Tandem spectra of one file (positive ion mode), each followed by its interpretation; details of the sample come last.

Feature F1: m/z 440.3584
83.0857;3
85.1013;21 <C6H13+>
87.0442;2
89.0598;100 <C4H9O2+>
117.0910;3
133.0860;57 <C6H13O3+>
177.1122;16 <C8H17O4+>
195.1228;3
214.1803;2
229.2164;6 <C14H29O2+>
239.1490;3
273.2427;3
283.1753;23 <C12H27O7+>
423.3319;16 <C22H47O7+ (NH3 lost)>
-> C22H50NO7+; most likely C22H46O7 as [M+NH4]+. No structure assigned. Class: Organooxygen compounds. Retention 625 s.
Candidates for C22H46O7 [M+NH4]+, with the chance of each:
- CCCCCCCCCCOCCOCCOCCOCCOCCOCCO 0.45
- CC(C)CCCCCCCOCCOCCOCCOCCOCCOCCO 0.06
- none of these 0.49

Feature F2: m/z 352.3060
85.1013;15 <C6H13+>
89.0598;92
107.0703;7 <C4H11O3+>
133.0860;52
151.0966;10 <C6H15O4+>
177.1122;11
195.1228;100 <C8H19O5+>
335.2794;16 <C18H39O5+ (NH3 lost)>
-> C18H42NO5+; most likely C18H38O5 as [M+NH4]+. No structure assigned. Class: Organooxygen compounds. Retention 625 s.
Candidates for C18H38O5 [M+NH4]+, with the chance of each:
- 2-[2-[2-(2-decoxyethoxy)ethoxy]ethoxy]ethanol, CCCCCCCCCCOCCOCCOCCOCCO 0.37
- 2-[2-[2-[2-(8-methylnonoxy)ethoxy]ethoxy]ethoxy]ethanol, CC(C)CCCCCCCOCCOCCOCCOCCO 0.05
- none of these 0.58

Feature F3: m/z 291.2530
83.0857;2
85.1013;26 <C6H13+>
89.0598;100
107.0703;6 <C4H11O3+>
133.0860;19
151.0966;31 <C6H15O4+>
-> Ion formula C16H35O4+; adduct and structure open. Class: Organooxygen compounds. Retention 626 s.

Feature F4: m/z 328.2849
81.0701;26 <C6H9+>
83.0860;12 <C6H11+>
85.0652;12 <C5H9O+>
85.1015;12 <C6H13+>
93.0700;17 <C7H9+>
95.0856;43 <C7H11+>
104.0707;97
107.0858;16 <C8H11+>
109.1012;27 <C8H13+>
111.0805;19 <C7H11O+>
112.0759;15
119.0854;16 <C9H11+>
121.1014;20 <C9H13+>
123.0812;13 <C8H11O+>
125.0965;15 <C8H13O+>
133.1012;34 <C10H13+>
135.1166;19 <C10H15+>
147.1167;20 <C11H15+>
149.1327;14 <C11H17+>
151.1117;19 <C10H15O+>
184.1701;16 <C11H22NO+>
261.1847;16
279.1956;29
293.2136;15
293.2473;100 <C19H33O2+ (H2O + NH3 lost)>
296.1731;15
297.2642;12
311.2932;39
-> Ion formula C19H38NO3+; adduct and structure open. Retention 622 s.

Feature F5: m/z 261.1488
81.0700;4 <C6H9+>
93.0701;4 <C7H9+>
95.0856;6 <C7H11+>
105.0700;4
107.0855;5 <C8H11+>
109.1014;4
119.0854;4 <C9H11+>
121.1013;5 <C9H13+>
131.0858;4
133.1012;5 <C10H13+>
135.1169;4 <C10H15+>
145.1012;8 <C11H13+>
147.1173;4
159.1173;7 <C12H15+>
173.1325;7 <C13H17+ (C3H4O3 lost)>
187.1118;13 <C13H15O+ (C3H6O2 lost)>
189.1276;4 <C13H17O+ (C3H4O2 lost)>
201.1275;42 <C14H17O+ (C2H4O2 lost)>
201.1631;4
203.1068;100 <C13H15O2+ (C3H6O lost)>
215.1435;6 <C15H19O+ (CH2O2 lost)>
218.1305;87 <C14H18O2+•>
219.1383;17 <C14H19O2+ (C2H2O lost)>
229.1227;36 <C15H17O2+ (CH4O lost)>
243.1386;13 <C16H19O2+ (H2O lost)>
243.1747;7
243.2108;5
261.1485;64 <C16H21O3+ (precursor)>
-> Ion formula C16H21O3+; adduct and structure open. Retention 622 s.

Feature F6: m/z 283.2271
79.0544;7 <C6H7+>
81.0701;27 <C6H9+>
83.0857;10 <C6H11+>
91.0543;5 <C7H7+>
93.0699;12 <C7H9+>
95.0856;30 <C7H11+>
97.0649;16 <C6H9O+>
97.1013;6 <C7H13+>
105.0700;6 <C8H9+>
107.0856;16 <C8H11+>
109.1013;18 <C8H13+>
111.0805;7 <C7H11O+>
119.0856;6 <C9H11+>
121.1012;29 <C9H13+>
123.1169;9 <C9H15+>
125.0962;4 <C8H13O+>
133.1013;13 <C10H13+>
135.1169;19 <C10H15+>
145.1013;4 <C11H13+>
147.1169;20 <C11H15+>
149.1326;8 <C11H17+>
159.1170;5
173.1326;6
189.1639;5
229.1954;16 <C17H25+ (3 H2O lost)>
247.2059;22 <C17H27O+ (2 H2O lost)>
265.2165;100 <C17H29O2+ (H2O lost)>
283.2269;9 <C17H31O3+ (precursor)>
-> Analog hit: FA 18:2;O | [M+H]+ | delta -14.0157 | -CH2. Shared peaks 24, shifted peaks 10. Ion C17H31O3+, neutral C17H30O3. Suggests one CH2 fewer (demethylated form or lower homolog). Treat the relationship as a lead only. Retention 621 s.

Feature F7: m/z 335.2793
83.0857;3
85.1013;24 <C6H13+>
89.0598;100
107.0703;6 <C4H11O3+>
133.0860;37
151.0967;6 <C6H15O4+>
177.1123;6
195.1228;25 <C8H19O5+>
335.2787;5 <C18H39O5+ (precursor)>
-> C18H39O5+; most likely C18H38O5 as [M+H]+. No structure assigned. Class: Organooxygen compounds. Retention 626 s.
Candidates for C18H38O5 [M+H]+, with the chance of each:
- 2-[2-[2-(2-decoxyethoxy)ethoxy]ethoxy]ethanol, CCCCCCCCCCOCCOCCOCCOCCO 0.30
- 2-[2-[2-[2-(3-methylnonoxy)ethoxy]ethoxy]ethoxy]ethanol, CCCCCCC(C)CCOCCOCCOCCOCCO 0.07
- 2-[2-[2-[2-(8-methylnonoxy)ethoxy]ethoxy]ethoxy]ethanol, CC(C)CCCCCCCOCCOCCOCCOCCO 0.06
- 2-[2-[2-[2-(7-methylnonoxy)ethoxy]ethoxy]ethoxy]ethanol, CCC(C)CCCCCCOCCOCCOCCOCCO 0.03
- none of these 0.54

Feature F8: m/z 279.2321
79.0544;26 <C6H7+>
81.0701;85 <C6H9+>
83.0857;37 <C6H11+>
93.0700;61 <C7H9+>
95.0856;86 <C7H11+>
97.0649;20 <C6H9O+>
97.1013;14 <C7H13+>
107.0856;62 <C8H11+>
109.1013;59 <C8H13+>
111.0807;13 <C7H11O+>
119.0857;18 <C9H11+>
121.1013;51 <C9H13+>
123.1169;24 <C9H15+>
131.0857;15 <C10H11+>
133.1013;23 <C10H13+>
135.0805;16 <C9H11O+>
135.1169;57 <C10H15+>
137.1325;14 <C10H17+>
145.1013;14 <C11H13+>
149.0961;14 <C10H13O+>
149.1327;17 <C11H17+>
151.1117;15 <C10H15O+>
153.1275;68 <C10H17O+>
159.1171;15
233.2266;15 <C17H29+ (CH2O2 lost)>
243.2109;21 <C18H27+ (2 H2O lost)>
261.2209;40 <C18H29O+ (H2O lost)>
279.2314;100 <C18H31O2+ (precursor)>
-> Ion formula C18H31O2+; adduct and structure open. Class: Fatty Acyls. Retention 622 s.

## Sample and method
Source given for the study: environmental samples
Acquired on: Q Exactive
Study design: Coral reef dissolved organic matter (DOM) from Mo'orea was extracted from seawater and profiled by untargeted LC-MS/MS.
Material: seawater DOM (PPL extract)
Setting: coral reef, Mo'orea
Method: Q Exactive LC-MS/MS, PPL extract
Data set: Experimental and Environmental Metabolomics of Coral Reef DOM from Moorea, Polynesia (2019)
